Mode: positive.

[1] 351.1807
107.0857 35 C8H11+
109.0651 33 C7H9O+
133.1015 32 C10H13+
145.1015 32 C11H13+
157.1013 32 C12H13+
161.0961 32 C11H13O+
171.1168 36 C13H15+
185.1322 35 C14H17+
199.1120 34 C14H15O+
213.1283 33 C15H17O+
259.1340 41 C16H19O3+
269.1534 38 C18H21O2+
273.1487 32 C17H21O3+
287.1642 92 C18H23O3+
305.1749 35 C18H25O4+
315.1586 56 C19H23O4+
333.1701 72 C19H25O5+
351.1797 100 precursor
ID: Composition C19H27O6+; not identified further. Retention time: 422 s.

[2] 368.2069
101.0598 9 C5H9O2+
241.1595 4 C17H21O+
259.1348 4
259.1690 7 C17H23O2+
262.1073 14
269.1538 4
273.1490 5 C17H21O3+
287.1641 100 C18H23O3+
291.1591 4 C17H23O4+
305.1744 10 C18H25O4+
315.1590 15 C19H23O4+
319.1544 5 C18H23O5+
333.1334 6
333.1695 74 C19H25O5+
333.2029 4
351.1434 7
351.1812 18 C19H27O6+
368.2106 20 precursor
ID: C19H30NO6+; most likely C19H26O6 as [M+NH4]+. No structure assigned. Retention time: 421 s.

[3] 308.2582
84.0446 3
84.0809 6 C5H10N+
86.0602 7 C4H8NO+
87.0442 17 C4H7O2+
98.0601 16 C5H8NO+
102.0550 10 C4H8NO2+
104.0706 70 C4H10NO2+
116.0707 45 C5H10NO2+
152.1071 6 C9H14NO+
166.1591 5 C11H20N+
170.1177 48 C9H16NO2+
172.1333 47 C9H18NO2+
184.1333 22 C10H18NO2+
238.1803 38 C14H24NO2+
240.1960 96 C14H26NO2+
308.2582 100 precursor
ID: Composition C19H34NO2+; not identified further. Retention time: 419 s.

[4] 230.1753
85.0649 5 C5H9O+
88.1122 17 C5H14N+
111.0441 7 C6H7O2+
115.0754 3
129.0547 3
152.1435 2
170.1541 86 C10H20NO+
198.1490 100 C11H20NO2+
ID: C12H24NO3+; most likely C12H23NO3 as [M+H]+. No structure assigned. Retention time: 426 s.

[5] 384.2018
243.1372 31 C16H19O2+
257.1538 26 C17H21O2+
261.1491 24 C16H21O3+
271.1331 30 C17H19O3+
285.1485 27 C18H21O3+
285.1850 41
289.1430 36 C17H21O4+
303.1587 57 C18H23O4+
303.1950 34
307.1535 31 C17H23O5+
317.1385 32 C18H21O5+
321.1695 50 C18H25O5+
331.1536 60 C19H23O5+
331.1906 52
335.1494 38 C18H23O6+
349.1642 100 C19H25O6+
349.2018 48
367.1753 73 C19H27O7+
ID: C19H30NO7+; most likely C19H26O7 as [M+NH4]+. No structure assigned. Retention time: 408 s.

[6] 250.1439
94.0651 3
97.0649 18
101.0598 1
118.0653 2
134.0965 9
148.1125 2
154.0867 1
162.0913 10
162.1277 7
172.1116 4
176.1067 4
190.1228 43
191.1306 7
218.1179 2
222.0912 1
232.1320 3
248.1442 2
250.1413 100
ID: Not annotated. Retention time: 424 s.

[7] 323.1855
119.0857 12 C9H11+
159.1170 12 C12H15+
161.0963 11 C11H13O+
163.0757 14 C10H11O2+
191.0704 17 C11H11O3+
207.1015 19 C12H15O3+
209.0811 94 C11H13O4+
245.1175 14 C15H17O3+
245.1541 11 C16H21O2+
247.1332 32 C15H19O3+
249.1122 27 C14H17O4+
259.1340 11 C16H19O3+
259.1693 14 C17H23O2+
265.1437 27 C15H21O4+
287.1642 18 C18H23O3+
305.1381 18
305.1745 27 C18H25O4+
323.1853 100 precursor
ID: Composition C18H27O5+; not identified further. Retention time: 420 s.

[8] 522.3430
81.0338 2
81.0700 2 C6H9+
82.0653 1
91.0544 1
93.0699 3 C7H9+
95.0854 2
105.0701 1
109.0650 2
110.0965 50 C7H12N+
121.0650 1
145.1012 1
150.1282 1
165.0912 1
416.3160 8 C26H42NO3+
434.3271 15 C26H44NO4+
486.3224 4 C29H44NO5+
504.3328 18 C29H46NO6+
522.3432 100 precursor
ID: Composition C29H48NO7+; not identified further. Retention time: 416 s.

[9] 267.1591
93.0700 37 C7H9+
107.0857 46 C8H11+
109.0650 41 C7H9O+
119.0857 55 C9H11+
121.1013 42 C9H13+
133.1011 51 C10H13+
147.1169 40 C11H15+
161.0961 37 C11H13O+
175.1117 37 C12H15O+
189.1275 44 C13H17O+
191.1433 65 C13H19O+
193.0859 39 C11H13O3+
203.1434 45 C14H19O+
207.1016 36 C12H15O3+
221.1532 49 C14H21O2+
231.1383 54 C15H19O2+
249.1481 96 C15H21O3+
267.1591 100 precursor
ID: Composition C15H23O4+; not identified further. Retention time: 424 s.
Possible structures (probability): 16% Dihydroartemisinin, CC1CCC2C(C)C(O)OC3OC4(C)CCC1C32OO4 as [M+H-H2O]+ | 15% CC1=COC2OC3(C)CCC4C(C)CCC1C24OO3 as [M+H]+ | 7% CC1CCCC23OC2C2(O)OOC(C)(C)C2=CC13C as [M+H]+ | 4% Deoxyartemisinin, CC1CCC2C(C)C(=O)OC3OC4(C)CCC1C32O4 as [M+H]+ | 58% none of these

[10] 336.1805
84.0811 8
162.0910 9 C10H12NO+
199.1113 12 C14H15O+
213.1277 12 C15H17O+
227.1425 7 C16H19O+
239.1426 8 C17H19O+
241.1227 28 C16H17O2+
255.1383 39 C17H19O2+
257.1535 8 C17H21O2+
259.0966 8 C15H15O4+
259.1333 15 C16H19O3+
273.1488 15 C17H21O3+
283.1334 15 C18H19O3+
301.1440 100 C18H21O4+
301.1801 17
318.1743 7
319.1541 86 C18H23O5+
336.1818 24 precursor
ID: Composition C18H26NO5+; not identified further. Retention time: 420 s.

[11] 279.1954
93.0700 32 C7H9+
95.0856 38 C7H11+
97.0649 27 C6H9O+
107.0856 30 C8H11+
119.0858 30 C9H11+
121.0648 28 C8H9O+
121.1011 25 C9H13+
131.0858 32 C10H11+
137.0961 51 C9H13O+
139.1119 67 C9H15O+
145.1013 28 C11H13+
149.0235 26
149.0963 60 C10H13O+
159.1169 29 C12H15+
167.1068 100 C10H15O2+
247.1802 31
261.1493 45
261.1966 60
ID: Composition C17H27O3+; not identified further. Retention time: 419 s.

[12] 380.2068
95.0858 10 C7H11+
239.1437 12 C17H19O+
257.1542 18 C17H21O2+
271.1696 10 C18H23O2+
281.1541 16 C19H21O2+
285.1484 17 C18H21O3+
299.1643 36 C19H23O3+
301.1436 11 C18H21O4+
303.1578 16
317.1383 11 C18H21O5+
317.1750 30 C19H25O4+
319.1551 13 C18H23O5+
327.1594 37 C20H23O4+
327.1959 10
345.1329 14
345.1702 100 C20H25O5+
363.1428 15
363.1814 94 C20H27O6+
ID: C20H30NO6+; most likely C20H26O6 as [M+NH4]+. No structure assigned. Retention time: 410 s.

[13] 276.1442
87.0442 26 C4H7O2+
155.0704 100 C8H11O3+
173.0811 20 C8H13O4+
191.0917 2
241.1071 9 C12H17O5+
259.1176 43 C12H19O6+
276.1436 12 precursor
ID: Composition C12H22NO6+; not identified further. Retention time: 410 s.

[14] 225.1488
81.0701 6 C6H9+
85.0649 8 C5H9O+
93.0699 6 C7H9+
95.0856 10 C7H11+
99.0441 6 C5H7O2+
107.0856 14 C8H11+
109.1013 100 C8H13+
113.0598 7 C6H9O2+
119.0856 7 C9H11+
121.1012 17 C9H13+
131.0856 8 C10H11+
147.1169 20 C11H15+
149.0962 29 C10H13O+
161.1327 8 C12H17+
165.1276 13 C11H17O+
189.1275 15 C13H17O+
207.1382 18 C13H19O2+
225.1487 32 precursor
ID: Level 3: related to the [M+H]+ ion of 7-methylidene-10-oxo-4-propan-2-ylundec-5-enoic acid, C=C(C=CC(CCC(=O)O)C(C)C)CCC(C)=O, with -C2H4 (-28.0313 Da). Formula C13H20O3, [M+H]+. Treat the relationship as a lead only. Retention time: 425 s.

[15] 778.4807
81.0701 6 C6H9+
87.0443 13 C4H7O2+
89.0599 61 C4H9O2+
99.0441 100 C5H7O2+
99.0804 12 C6H11O+
117.0546 3
131.0705 4
133.0861 40 C6H13O3+
143.0706 3
143.1071 5 C8H15O2+
177.1123 12 C8H17O4+
187.1329 4
303.1801 2
447.3447 2
ID: C35H72NO17+; most likely C35H68O17 as [M+NH4]+. No structure assigned. Retention time: 419 s.
Possible structures for C35H68O17 [M+NH4]+ (probability): 16% C#CCOCCOCCOCCOCCOCCOCCOCCOCCOCCOCCOCCOCCOCCOCCOCCOCCO | 84% none of these

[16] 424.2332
79.0543 39 C6H7+
93.0701 30 C7H9+
95.0492 44 C6H7O+
95.0857 29 C7H11+
96.0808 100
97.0648 39 C6H9O+
107.0855 35 C8H11+
109.0647 32 C7H9O+
119.0859 34 C9H11+
135.0442 30 C8H7O2+
135.0804 33 C9H11O+
343.1582 38
343.1883 36
361.1648 33 C20H25O6+
371.1858 35 C22H27O5+
389.1538 59
389.2021 49
407.1618 42
ID: Composition C22H34NO7+; not identified further. Retention time: 420 s.

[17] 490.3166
81.0702 11 C6H9+
83.0493 6 C5H7O+
93.0700 6 C7H9+
95.0859 10 C7H11+
107.0855 14 C8H11+
109.0647 6 C7H9O+
109.1014 11 C8H13+
110.0965 67 C7H12N+
119.0855 11 C9H11+
123.0807 7 C8H11O+
133.1013 7 C10H13+
135.0805 6 C9H11O+
161.0963 11 C11H13O+
416.3161 13 C26H42NO3+
447.3465 11
455.2060 6
472.3073 44 C28H42NO5+
490.3172 100 precursor
ID: Best ion formula, uncertain: C28H44NO6+. Retention time: 423 s.

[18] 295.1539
97.0285 29 C5H5O2+
111.0442 43 C6H7O2+
119.0857 28 C9H11+
121.1013 99 C9H13+
129.0546 28 C6H9O3+
161.1326 37 C12H17+
173.0962 45 C12H13O+
175.1120 36 C12H15O+
189.1276 39 C13H17O+
191.1068 58 C12H15O2+
207.1381 30 C13H19O2+
213.1277 32 C15H17O+
217.1230 30 C14H17O2+
231.1382 100 C15H19O2+
249.1490 28 C15H21O3+
259.1331 76 C16H19O3+
277.1438 81 C16H21O4+
295.1531 58 precursor
ID: C16H23O5+; most likely C16H22O5 as [M+H]+. No structure assigned. Retention time: 414 s.

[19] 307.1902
109.0650 19 C7H9O+
119.0856 12 C9H11+
123.0805 19 C8H11O+
145.1012 12 C11H13+
151.0755 100 C9H11O2+
159.1170 11 C12H15+
187.1120 19 C13H15O+
189.1275 30 C13H17O+
201.1278 12 C14H17O+
207.1382 40 C13H19O2+
229.1228 11 C15H17O2+
233.1178 10 C14H17O3+
243.1387 11 C16H19O2+
272.1365 38
289.1436 17
289.1799 23 C18H25O3+
290.1459 27
307.1899 40 precursor
ID: Composition C18H27O4+; not identified further. Retention time: 425 s.

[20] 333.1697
95.0856 17 C7H11+
145.1011 18 C11H13+
157.1012 22 C12H13+
171.1173 20 C13H15+
173.1329 25 C13H17+
185.1325 24 C14H17+
187.1477 19 C14H19+
213.1284 19 C15H17O+
227.1436 20 C16H19O+
241.1590 20 C17H21O+
243.1745 27 C17H23O+
255.1386 19 C17H19O2+
269.1538 25 C18H21O2+
287.1641 37 C18H23O3+
297.1485 21 C19H21O3+
315.1586 47 C19H23O4+
315.1955 19
333.1684 100 precursor
ID: Composition C19H25O5+; not identified further. Retention time: 424 s.

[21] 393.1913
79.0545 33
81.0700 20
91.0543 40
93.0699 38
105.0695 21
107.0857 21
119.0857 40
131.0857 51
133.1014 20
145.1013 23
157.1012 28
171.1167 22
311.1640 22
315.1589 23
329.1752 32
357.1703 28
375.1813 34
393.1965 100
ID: Unknown. Retention time: 408 s.

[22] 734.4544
81.0701 5 C6H9+
87.0442 9 C4H7O2+
89.0599 50 C4H9O2+
99.0442 100 C5H7O2+
99.0806 11 C6H11O+
117.0546 8 C5H9O3+
131.0704 2
133.0861 33 C6H13O3+
143.0704 3
143.1069 7 C8H15O2+
161.0815 2
177.1126 9 C8H17O4+
187.1334 6 C10H19O3+
231.1226 3
231.1598 2
ID: C33H68NO16+; most likely C33H64O16 as [M+NH4]+. No structure assigned. Retention time: 420 s.

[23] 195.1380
93.0699 24 C7H9+
95.0857 12 C7H11+
107.0857 37 C8H11+
109.0649 11 C7H9O+
109.1015 16 C8H13+
111.0806 17 C7H11O+
119.0857 30 C9H11+
121.0650 11 C8H9O+
121.1013 83 C9H13+
135.0806 37 C9H11O+
135.1169 66 C10H15+
137.0963 100 C9H13O+
149.0964 17 C10H13O+
149.1328 32 C11H17+
159.1170 15 C12H15+
177.0918 13
177.1275 50 C12H17O+
195.1384 48 precursor
ID: Composition C12H19O2+; not identified further. Retention time: 410 s.

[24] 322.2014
81.0701 2 C6H9+
109.0650 2 C7H9O+
112.1122 3 C7H14N+
113.0597 2 C6H9O2+
121.0649 15 C8H9O+
124.0758 7 C7H10NO+
138.0913 4 C8H12NO+
154.1228 4 C9H16NO+
192.1382 3 C12H18NO+
220.1329 6 C13H18NO2+
238.1440 2 C13H20NO3+
286.1813 4 C18H24NO2+
287.1333 3
287.1585 3
304.1910 25 C18H26NO3+
305.1377 4
305.1746 3 C18H25O4+
322.2017 100 precursor
ID: Composition C18H28NO4+; not identified further. Retention time: 423 s.

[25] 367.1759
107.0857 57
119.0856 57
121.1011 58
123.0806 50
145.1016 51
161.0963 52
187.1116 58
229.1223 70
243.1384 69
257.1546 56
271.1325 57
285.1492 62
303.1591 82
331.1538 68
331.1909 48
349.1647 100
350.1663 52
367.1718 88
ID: Unassigned. Retention time: 408 s.

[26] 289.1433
81.0701 24 C6H9+
93.0700 40 C7H9+
95.0856 24 C7H11+
99.0805 17 C6H11O+
105.0700 22 C8H9+
129.0547 18 C6H9O3+
151.0756 19 C9H11O2+
155.1066 17 C9H15O2+
175.1484 18 C13H19+
193.1589 90
197.1327 17 C15H17+
215.1432 17 C15H19O+
221.1539 100
225.1276 50 C16H17O+
239.1644 32
243.1381 40 C16H19O2+
271.1329 19 C17H19O3+
289.1430 43 precursor
ID: Composition C17H21O4+; not identified further. Retention time: 429 s.

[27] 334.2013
93.0700 3 C7H9+
107.0857 4 C8H11+
119.0859 4 C9H11+
121.1012 4 C9H13+
143.0856 4 C11H11+
225.1285 6 C16H17O+
243.1388 6 C16H19O2+
271.1333 10 C17H19O3+
272.2000 6
288.1640 4
289.1435 20 C17H21O4+
299.1287 4
299.1647 4 C19H23O3+
316.1581 4
316.1930 9
317.1392 5
317.1758 7 C19H25O4+
334.2024 100 precursor
ID: Composition C19H28NO4+; not identified further. Retention time: 429 s.

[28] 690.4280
81.0700 5 C6H9+
87.0442 9 C4H7O2+
89.0598 45 C4H9O2+
99.0441 100 C5H7O2+
99.0805 17 C6H11O+
117.0546 3
131.0704 3
133.0860 35 C6H13O3+
143.0703 4 C7H11O3+
143.1070 3
177.1124 8 C8H17O4+
187.1331 3
231.1230 3
239.1491 3
259.1539 3
673.4053 4
ID: C31H64NO15+; most likely C31H60O15 as [M+NH4]+. No structure assigned. Likely class: Organooxygen compounds. Retention time: 409 s.
Possible structures for C31H60O15 [M+NH4]+ (probability): 19% C#CCOCCOCCOCCOCCOCCOCCOCCOCCOCCOCCOCCOCCOCCOCCO | 6% C=CC(=O)OCCOCCOCCOCCOCCOCCOCCOCCOCCOCCOCCOCCOCCOCC | 75% none of these

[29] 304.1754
97.0648 25 C6H9O+
109.0649 34 C7H9O+
119.0854 27 C9H11+
121.1013 42 C9H13+
135.0807 66 C9H11O+
149.0963 37 C10H13O+
177.0911 72 C11H13O2+
191.0818 25
191.1073 31 C12H15O2+
195.1022 39 C11H15O3+
205.0863 33 C12H13O3+
209.1176 51 C12H17O3+
237.1125 100 C13H17O4+
237.1495 30
255.1227 75 C13H19O5+
259.1437 42
269.1379 42 C14H21O5+
286.1470 29
ID: C14H26NO6+; most likely C14H22O6 as [M+NH4]+. No structure assigned. Retention time: 411 s.

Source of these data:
Source given for the study: Coral reef
Study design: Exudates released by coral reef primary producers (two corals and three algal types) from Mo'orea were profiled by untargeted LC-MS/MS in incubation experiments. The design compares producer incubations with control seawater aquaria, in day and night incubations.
Sample: setting: coral reef, Mo'orea (mesocosm incubation); material: seawater exudate (dissolved organic matter)
Dataset: IIN - Coral Reef Metabolites Moorea
